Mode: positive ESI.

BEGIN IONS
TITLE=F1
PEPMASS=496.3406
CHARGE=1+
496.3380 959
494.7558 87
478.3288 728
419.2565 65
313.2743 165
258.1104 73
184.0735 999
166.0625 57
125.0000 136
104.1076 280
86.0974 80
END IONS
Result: Fragments are those of a lysophosphatidylcholine. Mass fits LPC 16:0, C24H50NO7P, as [M+H]+. Eluted at 1.6 min.

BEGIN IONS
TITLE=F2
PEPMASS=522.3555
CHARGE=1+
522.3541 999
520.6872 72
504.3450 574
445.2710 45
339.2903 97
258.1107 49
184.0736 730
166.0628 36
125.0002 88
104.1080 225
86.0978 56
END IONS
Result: Level 3: LPC 18:1 | C26H52NO7P | [M+H]+. Eluted at 1.8 min.

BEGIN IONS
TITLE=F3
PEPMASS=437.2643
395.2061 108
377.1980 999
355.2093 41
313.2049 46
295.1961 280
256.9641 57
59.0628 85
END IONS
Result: Not annotated. Eluted at 2.4 min.

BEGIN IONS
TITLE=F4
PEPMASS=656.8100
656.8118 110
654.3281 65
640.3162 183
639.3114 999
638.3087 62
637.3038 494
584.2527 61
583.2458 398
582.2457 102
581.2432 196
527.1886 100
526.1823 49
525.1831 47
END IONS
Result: Not annotated. Eluted at 2.7 min.

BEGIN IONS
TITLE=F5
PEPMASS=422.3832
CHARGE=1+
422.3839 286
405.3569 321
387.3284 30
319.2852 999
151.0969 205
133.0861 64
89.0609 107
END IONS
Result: C23H52NO5+; most likely C23H48O5 as [M+NH4]+. No structure assigned. Class: Organooxygen compounds. Confidence 0.97. Eluted at 2.9 min.

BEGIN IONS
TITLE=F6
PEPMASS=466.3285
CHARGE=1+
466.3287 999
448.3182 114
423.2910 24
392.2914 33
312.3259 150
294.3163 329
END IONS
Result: C23H49NO6P+; most likely C23H48NO6P as [M+H]+. No structure assigned. Class: Glycerophospholipids. Confidence 0.98. Eluted at 3.0 min.

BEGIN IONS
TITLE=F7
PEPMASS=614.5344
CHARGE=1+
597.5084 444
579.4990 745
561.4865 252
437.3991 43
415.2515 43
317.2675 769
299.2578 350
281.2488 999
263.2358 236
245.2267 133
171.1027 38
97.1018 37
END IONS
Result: C36H72NO6+; most likely C36H68O6 as [M+NH4]+. No structure assigned. Confidence 0.91. Eluted at 3.1 min.

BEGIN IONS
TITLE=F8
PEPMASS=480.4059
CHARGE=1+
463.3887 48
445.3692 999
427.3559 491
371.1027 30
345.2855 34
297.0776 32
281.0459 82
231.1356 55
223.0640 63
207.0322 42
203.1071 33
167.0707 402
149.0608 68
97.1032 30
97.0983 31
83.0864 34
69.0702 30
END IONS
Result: C29H54NO4+; most likely C29H50O4 as [M+NH4]+. No structure assigned. Class: Prenol lipids. Confidence 0.96. Eluted at 3.9 min.
Chance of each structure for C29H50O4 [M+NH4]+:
  Alpha-Tocospiro A, CC(=O)C1(O)C(C)=C(C)C(=O)C12CCC(C)(CCCC(C)CCCC(C)CCCC(C)C)O2 0.11
  Cc1c(C)c2c(c(C(O)O)c1O)CCC(C)(CCCC(C)CCCC(C)CCCC(C)C)O2 0.08
  CC1=C(C)C(=O)C2(CCC(C)(O)CCCC(C)CCCC(C)CCCC(C)C)OC2(C)C1=O 0.05
  CC1=C(C)C(=O)C(CCC(C)(O)CCCC(C)CCCC(C)CCCC(C)CO)=C(C)C1=O 0.05
  none of these 0.71

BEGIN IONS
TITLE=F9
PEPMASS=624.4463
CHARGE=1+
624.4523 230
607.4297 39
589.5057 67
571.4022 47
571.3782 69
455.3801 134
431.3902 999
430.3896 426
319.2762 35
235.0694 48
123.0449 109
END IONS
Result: Composition C35H62NO8+; not identified further. Confidence 0.99. Eluted at 4.1 min.

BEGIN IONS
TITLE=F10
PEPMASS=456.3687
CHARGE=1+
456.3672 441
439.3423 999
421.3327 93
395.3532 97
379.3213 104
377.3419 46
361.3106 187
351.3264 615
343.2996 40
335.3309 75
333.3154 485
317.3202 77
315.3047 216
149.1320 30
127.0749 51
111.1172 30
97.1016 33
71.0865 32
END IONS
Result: C26H50NO5+; most likely C26H46O5 as [M+NH4]+. No structure assigned. Class: Fatty Acyls. Confidence 0.99. Eluted at 4.1 min.
Chance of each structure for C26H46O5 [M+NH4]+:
  CCCCCCCCCCCCCCCCCC=C1CC(CO)(COC(C)=O)OC1=O 0.46
  none of these 0.54

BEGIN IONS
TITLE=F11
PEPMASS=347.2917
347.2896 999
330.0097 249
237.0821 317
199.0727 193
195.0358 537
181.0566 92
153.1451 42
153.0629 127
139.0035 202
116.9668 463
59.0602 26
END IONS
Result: Unassigned. Eluted at 4.2 min.

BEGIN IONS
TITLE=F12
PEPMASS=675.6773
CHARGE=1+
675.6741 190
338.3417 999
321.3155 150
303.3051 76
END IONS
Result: Composition C44H87N2O2+; not identified further. Class: Fatty Acyls. Confidence 0.98. Eluted at 4.6 min.

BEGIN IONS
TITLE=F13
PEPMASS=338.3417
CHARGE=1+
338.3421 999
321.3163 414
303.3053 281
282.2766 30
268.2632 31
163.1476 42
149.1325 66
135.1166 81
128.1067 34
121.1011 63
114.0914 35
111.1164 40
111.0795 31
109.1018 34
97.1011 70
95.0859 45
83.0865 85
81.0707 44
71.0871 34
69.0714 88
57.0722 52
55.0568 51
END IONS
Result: Composition C22H44NO+; not identified further. Confidence 1.00. Eluted at 4.6 min.

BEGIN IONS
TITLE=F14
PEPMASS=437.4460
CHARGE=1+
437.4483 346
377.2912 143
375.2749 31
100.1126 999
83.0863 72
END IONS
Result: C28H57N2O+; most likely C28H56N2O as [M+H]+. No structure assigned. Confidence 0.95. Eluted at 4.6 min.

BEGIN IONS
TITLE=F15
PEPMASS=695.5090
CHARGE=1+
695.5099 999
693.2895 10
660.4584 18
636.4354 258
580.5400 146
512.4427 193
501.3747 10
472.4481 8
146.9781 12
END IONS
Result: [M+Na]+ of SM 32:2;O2, C37H73N2O6P. Confidence 0.96. Eluted at 4.6 min.

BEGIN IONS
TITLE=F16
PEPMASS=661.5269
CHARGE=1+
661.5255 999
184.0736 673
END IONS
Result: Lipid: SM 31:1;O2 (C36H73N2O6P, [M+H]+). Eluted at 4.8 min.

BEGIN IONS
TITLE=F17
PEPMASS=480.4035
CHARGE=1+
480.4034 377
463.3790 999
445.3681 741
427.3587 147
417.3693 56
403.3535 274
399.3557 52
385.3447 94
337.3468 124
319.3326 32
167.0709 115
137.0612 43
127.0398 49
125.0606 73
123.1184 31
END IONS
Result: C29H54NO4+; most likely C29H50O4 as [M+NH4]+. No structure assigned. Confidence 0.95. Eluted at 5.0 min.
Chance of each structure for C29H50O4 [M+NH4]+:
  CC1=C(CCC(C)(O)CCCC(C)CCCC(C)CCCC(C)C)C(=O)C2(C)OC2(C)C1=O 0.16
  Alpha-Tocospiro A, CC(=O)C1(O)C(C)=C(C)C(=O)C12CCC(C)(CCCC(C)CCCC(C)CCCC(C)C)O2 0.15
  CC1=C(C)C(=O)C2(CCC(C)(O)CCCC(C)CCCC(C)CCCC(C)C)OC2(C)C1=O 0.10
  CC1=C2CCC(C)(CCCC(C)CCCC(C)CCCC(C)C)OC23OC3(C)C(C)(O)C1=O 0.07
  CC(=O)C12OC(C)(CCCC(C)CCCC(C)CCCC(C)C)CCC1(O)C(=O)C(C)=C2C 0.05
  none of these 0.47

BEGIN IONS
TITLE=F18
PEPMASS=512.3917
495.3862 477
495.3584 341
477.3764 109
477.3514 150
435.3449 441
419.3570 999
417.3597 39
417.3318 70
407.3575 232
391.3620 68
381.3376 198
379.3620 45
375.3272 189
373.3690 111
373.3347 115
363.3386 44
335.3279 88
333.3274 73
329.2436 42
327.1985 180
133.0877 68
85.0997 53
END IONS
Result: No confident match or formula. Eluted at 5.0 min.

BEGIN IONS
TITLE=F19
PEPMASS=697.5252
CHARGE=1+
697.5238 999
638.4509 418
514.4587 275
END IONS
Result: [M+Na]+ of SM 32:1;O2, C37H75N2O6P. Confidence 0.97. Eluted at 5.2 min.

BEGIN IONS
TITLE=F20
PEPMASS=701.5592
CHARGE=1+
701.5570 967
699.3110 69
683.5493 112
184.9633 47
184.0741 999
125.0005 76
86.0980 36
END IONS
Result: Lipid: SM 34:2;O2 (C39H77N2O6P, [M+H]+). Eluted at 5.3 min.

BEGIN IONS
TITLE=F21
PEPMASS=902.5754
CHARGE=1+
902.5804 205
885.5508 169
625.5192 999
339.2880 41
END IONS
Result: C47H85NO13P+; most likely C47H81O13P as [M+NH4]+. No structure assigned. Class: Glycerophospholipids. Confidence 1.00. Eluted at 5.4 min.

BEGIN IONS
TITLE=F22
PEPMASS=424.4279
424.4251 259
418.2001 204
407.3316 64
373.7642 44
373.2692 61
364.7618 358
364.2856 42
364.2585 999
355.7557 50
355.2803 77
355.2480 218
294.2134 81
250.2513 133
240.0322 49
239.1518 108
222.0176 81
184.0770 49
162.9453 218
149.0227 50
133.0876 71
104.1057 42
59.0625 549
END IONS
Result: Unassigned. Eluted at 5.5 min.

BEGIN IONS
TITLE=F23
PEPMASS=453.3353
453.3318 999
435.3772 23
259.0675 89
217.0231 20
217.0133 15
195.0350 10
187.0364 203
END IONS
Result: Unassigned. Eluted at 5.5 min.

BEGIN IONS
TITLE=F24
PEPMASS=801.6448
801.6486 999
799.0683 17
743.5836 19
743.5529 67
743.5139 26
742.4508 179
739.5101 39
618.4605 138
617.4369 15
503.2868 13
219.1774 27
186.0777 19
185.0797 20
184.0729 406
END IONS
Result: Unassigned. Eluted at 5.5 min.

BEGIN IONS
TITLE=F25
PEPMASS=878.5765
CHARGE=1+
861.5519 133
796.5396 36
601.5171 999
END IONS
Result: [M+NH4]+ of PI 36:3, C45H81O13P (rule-based lipid annotation). Eluted at 5.5 min.

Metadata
Source: Homo sapiens
Treatment: electroconvulsive therapy
Method: QTOF positive mode
Clinical group: treatment-resistant depression
Time: about 3 weeks, before tenth ECT
Material: blood plasma
Study: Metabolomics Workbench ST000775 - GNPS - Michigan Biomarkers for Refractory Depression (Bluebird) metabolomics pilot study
Tags: Metabolomics Workbench, ST000775, MS analysis
